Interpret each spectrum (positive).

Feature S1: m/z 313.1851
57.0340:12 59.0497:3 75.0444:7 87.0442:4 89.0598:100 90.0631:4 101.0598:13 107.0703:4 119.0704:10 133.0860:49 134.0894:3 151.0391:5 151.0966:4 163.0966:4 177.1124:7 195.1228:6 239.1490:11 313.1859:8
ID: Ion C13H29O8+, likely [M+H]+ of C13H28O8; structure open. Likely class: Glycerolipids. Confidence 0.95. Observed at 1.4 min.
Chance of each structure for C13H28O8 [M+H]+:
  OCCOCCOCCOCC(O)COCCOCCO (in silico), p=0.13
  OCCOCCOCCOCC(CO)OCCOCCO, p=0.08
  OCCOCCOCC(COCCO)OCCOCCO, p=0.04
  pentaerythritol ethoxylate (3/4 EO/OH), OCCOCC(COCCO)(COCCO)COCCO, p=0.03
  none of these, p=0.72
Fragment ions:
  313.1859 = C13H29O8+ precursor
  239.1490 = C10H23O6+
  195.1228 = C8H19O5+
  151.0966 = C6H15O4+
  151.0391 = C8H7O3+
  119.0704 = C5H11O3+
  101.0598 = C5H9O2+
  89.0598 = C4H9O2+
  87.0442 = C4H7O2+
  75.0444 = C3H7O2+
  57.0340 = C3H5O+

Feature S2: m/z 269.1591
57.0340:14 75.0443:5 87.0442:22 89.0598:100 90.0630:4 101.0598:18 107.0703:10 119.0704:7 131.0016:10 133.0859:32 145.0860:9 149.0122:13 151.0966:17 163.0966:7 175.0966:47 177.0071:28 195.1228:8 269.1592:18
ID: Ion C11H25O7+, likely [M+H]+ of C11H24O7; structure open. Confidence 0.98. Observed at 0.7 min.
Chance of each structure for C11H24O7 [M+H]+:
  OCCOCCOCCOCCOCC(O)CO, p=0.10
  OCCOCCOCCOCC(O)COCCO (in silico), p=0.03
  none of these, p=0.87
Fragment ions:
  269.1592 = C11H25O7+ precursor
  195.1228 = C8H19O5+
  175.0966 = C8H15O4+
  163.0966 = C7H15O4+
  151.0966 = C6H15O4+
  145.0860 = C7H13O3+
  119.0704 = C5H11O3+
  107.0703 = C4H11O3+
  101.0598 = C5H9O2+
  89.0598 = C4H9O2+
  87.0442 = C4H7O2+
  75.0443 = C3H7O2+
  57.0340 = C3H5O+

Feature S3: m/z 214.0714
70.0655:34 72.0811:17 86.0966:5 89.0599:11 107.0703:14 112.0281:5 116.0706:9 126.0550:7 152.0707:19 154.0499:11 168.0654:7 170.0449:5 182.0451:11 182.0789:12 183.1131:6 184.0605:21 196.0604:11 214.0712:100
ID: Composition C9H12NO5+; not identified further. Confidence 0.91. Observed at 0.4 min.
Fragment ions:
  214.0712 = C9H12NO5+ precursor
  196.0604 = C9H10NO4+
  184.0605 = C8H10NO4+
  182.0451 = C8H8NO4+
  170.0449 = C7H8NO4+
  168.0654 = C8H10NO3+
  154.0499 = C7H8NO3+
  152.0707 = C8H10NO2+
  126.0550 = C6H8NO2+
  116.0706 = C5H10NO2+
  89.0599 = C4H9O2+
  70.0655 = C4H8N+

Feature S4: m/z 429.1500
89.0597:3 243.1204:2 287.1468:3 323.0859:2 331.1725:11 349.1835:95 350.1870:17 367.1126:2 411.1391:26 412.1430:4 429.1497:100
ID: Ion C14H31NaO11P+, likely [M+Na]+ of C14H31O11P; structure open. Confidence 0.93. Observed at 1.3 min.
Chance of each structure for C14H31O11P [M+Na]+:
  O=P(O)(O)OCCOCCOCCOCCOCCOCCOCCO (in silico), p=0.23
  none of these, p=0.77
Fragment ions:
  429.1497 = C14H31NaO11P+ precursor
  411.1391 = C14H29NaO10P+
  349.1835 = C14H30NaO8+
  331.1725 = C14H28NaO7+

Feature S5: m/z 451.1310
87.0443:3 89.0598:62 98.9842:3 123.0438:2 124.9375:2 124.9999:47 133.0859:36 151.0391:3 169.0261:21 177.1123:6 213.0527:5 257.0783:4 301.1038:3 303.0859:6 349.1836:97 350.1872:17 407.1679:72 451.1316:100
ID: Unknown. Observed at 1.4 min.

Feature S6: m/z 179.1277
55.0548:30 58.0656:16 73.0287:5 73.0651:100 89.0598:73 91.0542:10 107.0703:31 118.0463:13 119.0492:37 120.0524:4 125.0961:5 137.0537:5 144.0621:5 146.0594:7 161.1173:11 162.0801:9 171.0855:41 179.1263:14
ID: Ion C8H19O4+, likely [M+H]+ of C8H18O4; structure open. Confidence 0.96. Observed at 1.0 min.
Fragment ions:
  179.1263 = C8H19O4+ precursor
  161.1173 = C8H17O3+
  125.0961 = C8H13O+
  107.0703 = C4H11O3+
  91.0542 = C7H7+
  89.0598 = C4H9O2+
  73.0651 = C4H9O+
  73.0287 = C3H5O2+
  55.0548 = C4H7+

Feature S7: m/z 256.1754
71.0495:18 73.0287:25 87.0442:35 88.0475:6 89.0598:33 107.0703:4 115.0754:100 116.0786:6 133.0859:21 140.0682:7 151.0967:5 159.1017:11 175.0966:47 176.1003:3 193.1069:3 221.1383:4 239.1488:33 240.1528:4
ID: Composition C10H26NO6+; not identified further. Another ion of the same compound would help confirm this. Confidence 0.92. Observed at 0.7 min.
Fragment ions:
  239.1488 = C10H23O6+
  221.1383 = C10H21O5+
  175.0966 = C8H15O4+
  159.1017 = C8H15O3+
  151.0967 = C6H15O4+
  115.0754 = C6H11O2+
  89.0598 = C4H9O2+
  87.0442 = C4H7O2+
  73.0287 = C3H5O2+
  71.0495 = C4H7O+

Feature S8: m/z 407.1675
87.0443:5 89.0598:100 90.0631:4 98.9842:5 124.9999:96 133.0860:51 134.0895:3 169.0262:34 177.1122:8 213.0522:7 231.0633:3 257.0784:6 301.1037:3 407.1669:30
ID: Ion C14H32O11P+, likely [M+H]+ of C14H31O11P; structure open. Likely class: Organic phosphoric acids and derivatives. Confidence 0.99. Observed at 1.3 min.
Chance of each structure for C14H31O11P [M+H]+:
  O=P(O)(O)OCCOCCOCCOCCOCCOCCOCCO (in silico), p=0.20
  none of these, p=0.80
Fragment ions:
  407.1669 = C14H32O11P+ precursor
  257.0784 = C8H18O7P+
  213.0522 = C6H14O6P+
  169.0262 = C4H10O5P+
  124.9999 = C2H6O4P+
  98.9842 = H4O4P+
  89.0598 = C4H9O2+
  87.0443 = C4H7O2+

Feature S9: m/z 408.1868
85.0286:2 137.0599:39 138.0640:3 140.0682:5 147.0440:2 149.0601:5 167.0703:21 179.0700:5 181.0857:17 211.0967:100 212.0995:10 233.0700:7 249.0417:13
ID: Ion C17H30NO10+, likely [M+NH4]+ of C17H26O10; structure open. Confidence 0.97. Observed at 0.6 min.
Chance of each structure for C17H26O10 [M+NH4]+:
  Todatriol glucoside, COc1cc(CC(O)COC2OC(CO)C(O)C(O)C2O)cc(O)c1OC, p=0.14
  COc1cc(CC(O)CO)cc(OC)c1OC1OC(CO)C(O)C(O)C1O, p=0.06
  COc1cc(CC(O)COC2OC(CO)C(O)C(O)C2O)cc(OC)c1O, p=0.04
  none of these, p=0.76
Fragment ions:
  211.0967 = C11H15O4+
  181.0857 = C10H13O3+
  179.0700 = C10H11O3+
  167.0703 = C9H11O3+
  149.0601 = C9H9O2+
  137.0599 = C8H9O2+

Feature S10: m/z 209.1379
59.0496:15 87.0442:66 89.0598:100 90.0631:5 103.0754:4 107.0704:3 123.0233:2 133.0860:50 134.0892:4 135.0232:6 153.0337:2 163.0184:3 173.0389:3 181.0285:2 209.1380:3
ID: Ion C9H21O5+, likely [M+H]+ of C9H20O5; structure open. Confidence 0.96. Observed at 1.2 min.
Chance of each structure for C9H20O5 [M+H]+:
  2-[2-[2-(2-hydroxyethoxy)ethoxy]ethoxy]propan-1-ol, CC(CO)OCCOCCOCCO (in silico), p=0.16
  COCCOCCOCCOCCO, p=0.06
  none of these, p=0.78
Fragment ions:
  209.1380 = C9H21O5+ precursor
  103.0754 = C5H11O2+
  89.0598 = C4H9O2+
  87.0442 = C4H7O2+
  59.0496 = C3H7O+

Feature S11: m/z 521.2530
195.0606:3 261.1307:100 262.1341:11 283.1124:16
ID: Not annotated. Observed at 1.2 min.

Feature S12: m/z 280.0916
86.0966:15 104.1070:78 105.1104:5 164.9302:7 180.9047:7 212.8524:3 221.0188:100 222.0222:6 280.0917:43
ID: C8H20NO6P, seen as [M+Na]+; assigned to Glycero-3-phosphocholine, C[N+](C)(C)CCOP(=O)([O-])OCC(O)CO. Likely class: Glycerophospholipids. Confidence 0.97. Observed at 0.3 min.
Chance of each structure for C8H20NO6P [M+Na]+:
  Glycero-3-phosphocholine, C[N+](C)(C)CCOP(=O)([O-])OCC(O)CO, p=0.97
  none of these, p=0.03
Fragment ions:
  280.0917 = C8H20NNaO6P+ precursor
  221.0188 = C5H11NaO6P+
  104.1070 = C5H14NO+ choline
  86.0966 = C5H12N+

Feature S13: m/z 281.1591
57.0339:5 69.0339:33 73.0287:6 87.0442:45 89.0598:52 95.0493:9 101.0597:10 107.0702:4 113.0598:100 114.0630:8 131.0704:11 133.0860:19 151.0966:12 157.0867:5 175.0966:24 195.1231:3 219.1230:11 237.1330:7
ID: Ion C12H25O7+, likely [M+H]+ of C12H24O7; structure open. Likely class: Organooxygen compounds. Confidence 0.93. Observed at 0.9 min.
Chance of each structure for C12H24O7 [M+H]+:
  1,4,7,10,13-pentaoxacycloheptadecane-15,16-diol, OC1COCCOCCOCCOCCOCC1O, p=0.18
  OCCOC=COCCOCCOCCOCCO, p=0.16
  1,4,7,10,13,16-hexaoxacyclooctadecan-2-ol, OC1COCCOCCOCCOCCOCCO1, p=0.11
  OCC1OCCOCCOCCOCCOC1CO, p=0.05
  none of these, p=0.50
Fragment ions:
  237.1330 = C10H21O6+
  219.1230 = C10H19O5+
  175.0966 = C8H15O4+
  151.0966 = C6H15O4+
  131.0704 = C6H11O3+
  113.0598 = C6H9O2+
  107.0702 = C4H11O3+
  101.0597 = C5H9O2+
  95.0493 = C6H7O+
  89.0598 = C4H9O2+
  87.0442 = C4H7O2+
  73.0287 = C3H5O2+
  69.0339 = C4H5O+
  57.0339 = C3H5O+

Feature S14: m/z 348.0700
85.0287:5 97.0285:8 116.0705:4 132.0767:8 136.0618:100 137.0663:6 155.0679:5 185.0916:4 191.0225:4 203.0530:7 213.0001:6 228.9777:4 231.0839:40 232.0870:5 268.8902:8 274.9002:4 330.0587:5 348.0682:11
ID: adenosine 5'-monophosphate, Nc1ncnc2c1ncn2C1OC(COP(=O)(O)O)C(O)C1O or a close isomer (C10H14N5O7P, [M+H]+). Confidence 0.93. Observed at 0.3 min.
Chance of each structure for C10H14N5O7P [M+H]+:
  adenosine 5'-monophosphate, Nc1ncnc2c1ncn2C1OC(COP(=O)(O)O)C(O)C1O, p=0.46
  2'-Adenylic acid, Nc1ncnc2c1ncn2C1OC(CO)C(O)C1OP(=O)(O)O, p=0.16
  3'-AMP, Nc1ncnc2c1ncn2C1OC(CO)C(OP(=O)(O)O)C1O, p=0.14
  7-(5-O-phosphono-ribofuranosyl)-7H-purin-2-amine, N=c1nc2ncn(C3OC(COP(=O)(O)O)C(O)C3O)c2c[nH]1, p=0.03
  none of these, p=0.21
Fragment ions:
  348.0682 = C10H15N5O7P+ precursor
  330.0587 = C10H13N5O6P+
  191.0225 = C5H8N2O4P+
  185.0916 = C8H13N2O3+
  136.0618 = C5H6N5+
  132.0767 = C4H10N3O2+
  116.0705 = C5H10NO2+
  97.0285 = C5H5O2+
  85.0287 = C4H5O2+

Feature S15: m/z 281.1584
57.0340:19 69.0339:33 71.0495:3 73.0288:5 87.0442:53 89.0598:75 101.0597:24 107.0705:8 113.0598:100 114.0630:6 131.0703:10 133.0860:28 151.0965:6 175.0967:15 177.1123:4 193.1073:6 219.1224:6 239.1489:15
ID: Ion C12H25O7+, likely [M+H]+ of C12H24O7; structure open. Confidence 0.94. Observed at 1.2 min.
Chance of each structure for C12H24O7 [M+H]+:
  1,4,7,10,13-pentaoxacycloheptadecane-15,16-diol, OC1COCCOCCOCCOCCOCC1O, p=0.18
  OCCOC=COCCOCCOCCOCCO, p=0.16
  1,4,7,10,13,16-hexaoxacyclooctadecan-2-ol, OC1COCCOCCOCCOCCOCCO1, p=0.11
  OCC1OCCOCCOCCOCCOC1CO, p=0.05
  none of these, p=0.50
Fragment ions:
  239.1489 = C10H23O6+
  219.1224 = C10H19O5+
  193.1073 = C8H17O5+
  175.0967 = C8H15O4+
  151.0965 = C6H15O4+
  131.0703 = C6H11O3+
  113.0598 = C6H9O2+
  107.0705 = C4H11O3+
  101.0597 = C5H9O2+
  89.0598 = C4H9O2+
  87.0442 = C4H7O2+
  73.0288 = C3H5O2+
  69.0339 = C4H5O+
  57.0340 = C3H5O+

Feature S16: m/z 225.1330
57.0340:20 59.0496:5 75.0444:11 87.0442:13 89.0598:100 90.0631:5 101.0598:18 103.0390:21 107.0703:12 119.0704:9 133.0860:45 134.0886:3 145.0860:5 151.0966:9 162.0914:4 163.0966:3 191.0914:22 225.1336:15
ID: Ion C9H21O6+, likely [M+H]+ of C9H20O6; structure open. Likely class: Glycerolipids. Confidence 0.93. Observed at 0.5 min.
Chance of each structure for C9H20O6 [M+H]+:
  3-[2-[2-(2-hydroxyethoxy)ethoxy]ethoxy]propane-1,2-diol, OCCOCCOCCOCC(O)CO, p=0.10
  OCCOCCOCC(O)COCCO, p=0.10
  2-[2,3-bis(2-hydroxyethoxy)propoxy]ethanol, OCCOCC(COCCO)OCCO, p=0.04
  none of these, p=0.76
Fragment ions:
  225.1336 = C9H21O6+ precursor
  191.0914 = C8H15O5+
  151.0966 = C6H15O4+
  145.0860 = C7H13O3+
  119.0704 = C5H11O3+
  107.0703 = C4H11O3+
  103.0390 = C4H7O3+
  101.0598 = C5H9O2+
  89.0598 = C4H9O2+
  87.0442 = C4H7O2+
  75.0444 = C3H7O2+
  59.0496 = C3H7O+
  57.0340 = C3H5O+

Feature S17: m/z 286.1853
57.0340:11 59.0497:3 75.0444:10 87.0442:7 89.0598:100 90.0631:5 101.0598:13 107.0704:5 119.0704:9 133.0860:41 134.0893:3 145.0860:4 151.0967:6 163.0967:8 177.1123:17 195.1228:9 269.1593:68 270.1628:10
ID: Ion C11H28NO7+, likely [M+NH4]+ of C11H24O7; structure open. Likely class: Glycerolipids. Confidence 0.97. Observed at 0.9 min.
Chance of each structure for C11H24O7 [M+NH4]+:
  1,3-bis[2-(2-hydroxyethoxy)ethoxy]propan-2-ol, OCCOCCOCC(O)COCCOCCO, p=0.30
  OCCOCCOCCOCC(O)COCCO (in silico), p=0.04
  2-[2-[2,3-bis(2-hydroxyethoxy)propoxy]ethoxy]ethanol, OCCOCCOCC(COCCO)OCCO, p=0.03
  OCCOCCOCC(CO)OCCOCCO (in silico), p=0.03
  none of these, p=0.60
Fragment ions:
  269.1593 = C11H25O7+
  195.1228 = C8H19O5+
  151.0967 = C6H15O4+
  119.0704 = C5H11O3+
  107.0704 = C4H11O3+
  101.0598 = C5H9O2+
  89.0598 = C4H9O2+
  87.0442 = C4H7O2+
  75.0444 = C3H7O2+
  57.0340 = C3H5O+

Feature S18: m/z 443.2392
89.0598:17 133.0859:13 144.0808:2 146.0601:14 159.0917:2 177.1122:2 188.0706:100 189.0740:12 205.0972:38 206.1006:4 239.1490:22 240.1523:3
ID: Not annotated. Observed at 1.1 min.

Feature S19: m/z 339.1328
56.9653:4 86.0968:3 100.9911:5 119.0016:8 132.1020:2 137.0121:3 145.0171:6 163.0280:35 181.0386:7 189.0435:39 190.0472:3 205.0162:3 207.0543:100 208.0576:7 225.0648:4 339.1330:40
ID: No annotation. Observed at 0.4 min.

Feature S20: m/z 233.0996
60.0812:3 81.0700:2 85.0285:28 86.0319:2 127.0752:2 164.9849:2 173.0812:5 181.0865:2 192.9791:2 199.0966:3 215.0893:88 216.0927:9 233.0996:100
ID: Ion C8H18NaO6+, likely [M+Na]+ of C8H18O6; structure open. Confidence 0.96. Observed at 0.7 min.
Fragment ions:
  233.0996 = C8H18NaO6+ precursor
  215.0893 = C8H16NaO5+
  173.0812 = C8H13O4+
  85.0285 = C4H5O2+

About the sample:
Source: Homo sapiens
Acquired on: Q Exactive
Sample metadata: extract: ethanol-water (9:1); material: feces; method: C18 reverse phase, positive ESI, Q Exactive
Tags: SEED, untargeted metabolomics, fecal
